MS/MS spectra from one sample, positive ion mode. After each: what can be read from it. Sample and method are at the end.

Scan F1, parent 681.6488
    {100.113, 5} = C6H14N+
    {364.358, 9} = C24H46NO+
    {381.384, 40} = C24H49N2O+
    {645.628, 100} = C42H81N2O2+ (2 H2O lost)
    {663.639, 28} = C42H83N2O3+ (H2O lost)
    {664.459, 3}
    {681.648, 51} = precursor
Assignment: Ion formula C42H85N2O4+; adduct and structure open. Likely class: Fatty Acyls. Eluted at 666 s.

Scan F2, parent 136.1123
    {52.032, 4}
    {63.023, 4}
    {65.040, 35}
    {68.980, 5}
    {77.040, 24} = C6H5+ (C3H9N lost)
    {79.055, 18} = C6H7+ (C3H7N lost)
    {80.052, 3}
    {89.040, 5}
    {91.054, 100} = C7H7+ (C2H7N lost)
    {92.050, 4} = C6H6N+ (C3H8 lost)
    {94.065, 3}
    {106.064, 17}
    {108.004, 3}
    {109.011, 27}
    {119.049, 11}
    {120.082, 36} = C8H10N+ (CH4 lost)
    {121.088, 94} = C8H11N+•
    {136.111, 37} = precursor
Assignment: Ion formula C9H14N+; adduct and structure open. Eluted at 668 s.

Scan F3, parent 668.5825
    {105.068, 3}
    {276.233, 5} = C18H30NO+
    {294.243, 7} = C18H32NO2+
    {312.248, 4}
    {358.307, 4}
    {383.393, 4}
    {385.333, 11} = C23H45O4+
    {386.341, 13}
    {387.338, 18}
    {480.403, 4}
    {496.419, 7}
    {498.405, 6}
    {498.426, 12}
    {632.563, 11} = C40H74NO4+ (2 H2O lost)
    {650.569, 100} = C40H76NO5+ (H2O lost)
    {650.659, 11}
    {651.552, 4} = C40H75O6+ (NH3 lost)
    {668.585, 91} = precursor
Assignment: Formula C40H77NO6 ([M+H]+), rings plus double bonds: 3. No structure assigned. Eluted at 674 s.

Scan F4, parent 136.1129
    {63.024, 3}
    {65.040, 37} = C5H5+ (C4H9N lost)
    {68.982, 5}
    {77.039, 23} = C6H5+ (C3H9N lost)
    {79.055, 18} = C6H7+ (C3H7N lost)
    {80.047, 3}
    {89.041, 4}
    {91.055, 100} = C7H7+ (C2H7N lost)
    {92.050, 10} = C6H6N+ (C3H8 lost)
    {93.057, 6}
    {93.072, 3}
    {106.066, 21} = C7H8N+ (C2H6 lost)
    {109.011, 17}
    {119.049, 5}
    {120.080, 46} = C8H10N+ (CH4 lost)
    {121.089, 81} = C8H11N+•
    {134.091, 4}
    {136.111, 36} = precursor
Assignment: Ion formula C9H14N+; adduct and structure open. Eluted at 676 s.

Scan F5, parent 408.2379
    {69.069, 8} = C5H9+
    {91.058, 4}
    {105.071, 14} = C8H9+
    {107.050, 37} = C7H7O+
    {129.062, 4}
    {133.065, 100} = C9H9O+
    {135.078, 9}
    {147.082, 32} = C10H11O+
    {149.021, 35}
    {163.073, 10}
    {165.083, 5}
    {181.086, 61} = C10H13O3+
    {195.125, 7}
    {214.253, 8}
    {349.158, 7}
    {349.175, 7}
    {391.197, 8}
    {391.213, 11} = C22H31O6+ (NH3 lost)
Assignment: Likely formula C22H30O6 ([M+NH4]+, ion C22H34NO6+). Eluted at 677 s.

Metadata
Instrument: TripleTOF 5600
Method: positive mode, TripleTOF 5600
Run type: pooled QC
Dataset: Nitrogen deposition soil samples
Repository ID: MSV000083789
